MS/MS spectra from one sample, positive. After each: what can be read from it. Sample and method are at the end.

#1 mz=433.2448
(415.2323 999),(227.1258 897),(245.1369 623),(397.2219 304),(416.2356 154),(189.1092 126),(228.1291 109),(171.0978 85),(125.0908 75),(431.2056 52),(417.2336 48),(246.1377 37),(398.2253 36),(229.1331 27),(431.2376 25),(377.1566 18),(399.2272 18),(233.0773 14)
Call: Best ion formula, uncertain: C21H37O9+. RT = 210 s

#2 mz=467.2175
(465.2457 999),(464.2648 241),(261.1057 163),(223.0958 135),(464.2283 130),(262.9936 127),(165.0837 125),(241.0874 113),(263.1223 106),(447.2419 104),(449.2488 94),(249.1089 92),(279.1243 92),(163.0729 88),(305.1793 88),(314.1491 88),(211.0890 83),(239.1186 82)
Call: No confident match or formula. RT = 211 s

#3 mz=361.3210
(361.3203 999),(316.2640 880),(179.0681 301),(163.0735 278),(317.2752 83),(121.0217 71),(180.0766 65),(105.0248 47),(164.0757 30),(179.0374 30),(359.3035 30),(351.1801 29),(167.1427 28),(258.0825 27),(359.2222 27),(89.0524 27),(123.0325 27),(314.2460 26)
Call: Ion formula C23H41N2O+; adduct and structure open. Confidence 0.95. RT = 244 s

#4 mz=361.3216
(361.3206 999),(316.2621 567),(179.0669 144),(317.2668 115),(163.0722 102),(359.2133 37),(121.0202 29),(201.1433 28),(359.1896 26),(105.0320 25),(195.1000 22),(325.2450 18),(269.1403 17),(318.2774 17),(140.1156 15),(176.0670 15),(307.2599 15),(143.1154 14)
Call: Ion formula C23H41N2O+; adduct and structure open. Confidence 0.95. RT = 245 s

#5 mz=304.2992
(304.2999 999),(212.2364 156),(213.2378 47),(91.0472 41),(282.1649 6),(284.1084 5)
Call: [M]+ of C21H38N: Benzododecinium, CCCCCCCCCCCC[N+](C)(C)Cc1ccccc1, or an isomer much like it. Likely class: Benzene and substituted derivatives. Confidence 0.94. RT = 273 s.
Possible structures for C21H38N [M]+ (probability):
  94% Benzododecinium, CCCCCCCCCCCC[N+](C)(C)Cc1ccccc1
  6% something else

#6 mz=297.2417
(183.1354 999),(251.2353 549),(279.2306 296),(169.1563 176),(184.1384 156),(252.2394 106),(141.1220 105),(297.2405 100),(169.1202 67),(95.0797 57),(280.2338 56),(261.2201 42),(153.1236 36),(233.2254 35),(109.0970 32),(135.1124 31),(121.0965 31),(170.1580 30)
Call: C18H33O3+; most likely C18H32O3 as [M+H]+. No structure assigned. Confidence 0.90. RT = 284 s

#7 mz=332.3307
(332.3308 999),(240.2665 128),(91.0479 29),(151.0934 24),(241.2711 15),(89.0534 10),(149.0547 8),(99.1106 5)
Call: [M]+ of C23H42N: Benzyl-dimethyl-tetradecylammonium, CCCCCCCCCCCCCC[N+](C)(C)Cc1ccccc1, or an isomer much like it. Likely class: Benzene and substituted derivatives. Confidence 0.95. RT = 301 s.
Possible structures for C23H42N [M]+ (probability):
  95% Benzyl-dimethyl-tetradecylammonium, CCCCCCCCCCCCCC[N+](C)(C)Cc1ccccc1
  5% something else

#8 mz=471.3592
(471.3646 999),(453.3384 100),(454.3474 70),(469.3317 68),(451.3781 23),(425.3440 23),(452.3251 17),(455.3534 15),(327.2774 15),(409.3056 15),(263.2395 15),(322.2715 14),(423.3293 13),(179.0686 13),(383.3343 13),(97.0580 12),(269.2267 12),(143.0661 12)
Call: No confident match or formula. RT = 312 s

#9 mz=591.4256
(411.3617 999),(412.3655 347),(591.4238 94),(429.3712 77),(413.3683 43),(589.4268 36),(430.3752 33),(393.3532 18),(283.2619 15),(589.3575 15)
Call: C35H59O7+; most likely C35H58O7 as [M+H]+. No structure assigned. Confidence 0.95. RT = 315 s.
Possible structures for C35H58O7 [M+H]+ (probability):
  47% CCC(CCC(C)C1CCC2C3C(=O)C=C4CC(OC5OC(CO)C(O)C(O)C5O)CCC4(C)C3CCC12C)C(C)C
  53% something else

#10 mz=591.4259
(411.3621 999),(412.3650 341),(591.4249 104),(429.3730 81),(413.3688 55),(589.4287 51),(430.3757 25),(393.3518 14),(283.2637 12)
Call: C35H59O7+; most likely C35H58O7 as [M+H]+. No structure assigned. Confidence 0.95. RT = 316 s.
Possible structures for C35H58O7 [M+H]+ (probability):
  47% CCC(CCC(C)C1CCC2C3C(=O)C=C4CC(OC5OC(CO)C(O)C(O)C5O)CCC4(C)C3CCC12C)C(C)C
  53% something else

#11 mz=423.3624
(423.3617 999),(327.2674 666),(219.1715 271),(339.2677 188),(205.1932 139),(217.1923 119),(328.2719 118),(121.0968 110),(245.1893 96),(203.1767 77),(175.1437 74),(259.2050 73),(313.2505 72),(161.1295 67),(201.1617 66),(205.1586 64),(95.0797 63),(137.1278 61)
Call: Best ion formula, uncertain: C30H47O+. Confidence 0.88. RT = 360 s

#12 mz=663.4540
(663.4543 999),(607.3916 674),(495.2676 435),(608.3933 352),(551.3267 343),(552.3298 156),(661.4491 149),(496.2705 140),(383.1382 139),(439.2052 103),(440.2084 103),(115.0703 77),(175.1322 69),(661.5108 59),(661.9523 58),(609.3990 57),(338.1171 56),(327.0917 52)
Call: C42H63O4P, [M+H]+: Tris(2,4-di-tert-butylphenyl)phosphate or an isomer (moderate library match). CC(C)(C)c1ccc(OP(=O)(Oc2ccc(C(C)(C)C)cc2C(C)(C)C)Oc2ccc(C(C)(C)C)cc2C(C)(C)C)c(C(C)(C)C)c1. Compound class: Organic acids and derivatives / Organic phosphoric acids and derivatives. RT = 378 s

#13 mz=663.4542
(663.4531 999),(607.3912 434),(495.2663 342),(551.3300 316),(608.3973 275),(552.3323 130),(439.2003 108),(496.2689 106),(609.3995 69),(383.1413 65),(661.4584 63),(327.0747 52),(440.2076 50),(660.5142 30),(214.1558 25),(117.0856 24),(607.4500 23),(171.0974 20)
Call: Neutral formula C42H63O4P ([M+H]+); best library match Tris(2,4-di-tert-butylphenyl)phosphate, SMILES CC(C)(C)c1ccc(OP(=O)(Oc2ccc(C(C)(C)C)cc2C(C)(C)C)Oc2ccc(C(C)(C)C)cc2C(C)(C)C)c(C(C)(C)C)c1. Compound class: Organic acids and derivatives > Organic phosphoric acids and derivatives. RT = 380 s

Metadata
Species: Homo sapiens
Mass spectrometer: maXis
Clinical group: healthy
Material: skin
Project: DrugMetabolism
Repository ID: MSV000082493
